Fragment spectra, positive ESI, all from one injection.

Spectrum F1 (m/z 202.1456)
+++ over 50%: 76.0401 [C2H6NO2+ (loss of C8H14O)]	127.1127 [C8H15O+ from *C(=O)CCCCCCC]	202.1453 [precursor]. + up to 15%: 77.0430	109.1008 [C8H13+ (loss of C2H7NO3)]	128.1155	184.1328.
-> Best structure, with high confidence: Capryloylglycine, CCCCCCCC(=O)NCC(=O)O (C10H19NO3, [M+H]+). Retention 229 s.
Ranked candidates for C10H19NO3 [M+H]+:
- Capryloylglycine, CCCCCCCC(=O)NCC(=O)O 1.00
- something else 0.00

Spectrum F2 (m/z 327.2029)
+++ over 50%: 327.2020 [precursor]. ++ 15 to 50%: 89.0597 [C4H9O2+ from *CCOCCO]	133.0865 [C6H13O3+ from *CCOCCOCCO]	177.1118 [C8H17O4+ from *CCOCCOCCOCCO]. + up to 15%: 134.0918	221.1373 [C10H21O5+ from *CCOCCOCCOCCOCCO]	239.1493 [C10H23O6+ from *OCCOCCOCCOCCOCCO]	240.1484	267.2677	283.1753 [C12H27O7+ (loss of C2H4O)].
-> Best structure, with high confidence: heptaethylene glycol, OCCOCCOCCOCCOCCOCCOCCO (C14H30O8, [M+H]+). Class: Organooxygen compounds. Retention 140 s.
Ranked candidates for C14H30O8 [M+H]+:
- heptaethylene glycol, OCCOCCOCCOCCOCCOCCOCCO 0.92
- something else 0.08

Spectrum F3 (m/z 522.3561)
+++ over 50%: 184.0739	522.3571 [precursor]. ++ 15 to 50%: 104.1053 [C5H14NO+]	185.0773	331.2118	401.2516	481.2152. + up to 15%: 287.1861	339.2882 [C21H39O3+ (loss of C5H14NO4P)]	419.2660 [C25H40O3P+ (loss of CH13NO4)].
-> Composition C26H53NO7P+; not identified further. Class: Glycerophospholipids. Retention 360 s.

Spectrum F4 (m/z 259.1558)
+++ over 50%: 181.1217 [C11H17O2+ (loss of C2H6O3)]	209.1189 [C12H17O3+ (loss of CH6O2)]. ++ 15 to 50%: 107.0840 [C8H11+ (loss of C5H12O5)]	121.1006 [C9H13+ (loss of C4H10O5)]	163.1116 [C11H15O+ (loss of C2H8O4)]	167.1084 [C10H15O2+ (loss of C3H8O3)]	199.1318 [C11H19O3+ (loss of C2H4O2)]	210.1203	227.1272 [C12H19O4+ (loss of CH4O)]	241.1451 [C13H21O4+ (loss of H2O)].
-> C13H23O5+; most likely C13H22O5 as [M+H]+. No structure assigned. Retention 262 s.

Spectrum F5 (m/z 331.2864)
+++ over 50%: 109.1013 [C8H13+]	239.2374 [C16H31O+ (loss of C3H8O3)]	313.2755 [C19H37O3+ (loss of H2O)]	314.2795. ++ 15 to 50%: 95.0860 [C7H11+]	240.2445. + up to 15%: 111.1189	125.1320 [C9H17+]	289.1485	331.2887.
-> Composition C19H39O4+; not identified further. Retention 440 s.

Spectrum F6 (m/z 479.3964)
+++ over 50%: 89.0601	133.0869	479.3918 [precursor]. ++ 15 to 50%: 177.1139	197.2240 [C14H29+]	283.1762 [C12H27O7+ (loss of C14H28)]	283.2642	329.3105. + up to 15%: 221.1394	285.2787 [C18H37O2+ (loss of C8H18O5)].
-> C26H55O7+; most likely C26H54O7 as [M+H]+. No structure assigned. Class: Organooxygen compounds. Retention 447 s.
Ranked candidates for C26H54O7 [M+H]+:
- 3,6,9,12,15,18-Hexaoxadotriacontan-1-ol, CCCCCCCCCCCCCCOCCOCCOCCOCCOCCOCCO 0.47
- something else 0.53

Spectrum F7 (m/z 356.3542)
+++ over 50%: 338.3418 [C22H44NO+ (loss of H2O)]. ++ 15 to 50%: 339.3470. + up to 15%: 97.1008 [C7H13+]	128.1082 [C7H14NO+]	139.1094	149.1342 [C11H17+]	153.1235	243.1154	321.3170 [C22H41O+ (loss of H2O + NH3)]	354.2677.
-> Composition C22H46NO2+; not identified further. Retention 439 s.

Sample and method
Source: Homo sapiens
Acquired on: maXis
Run details: time: 4 months after first collection (Time2); extract: ethanol-water (1:1); method: maXis Impact, ESI positive; material: hand skin swab
Title: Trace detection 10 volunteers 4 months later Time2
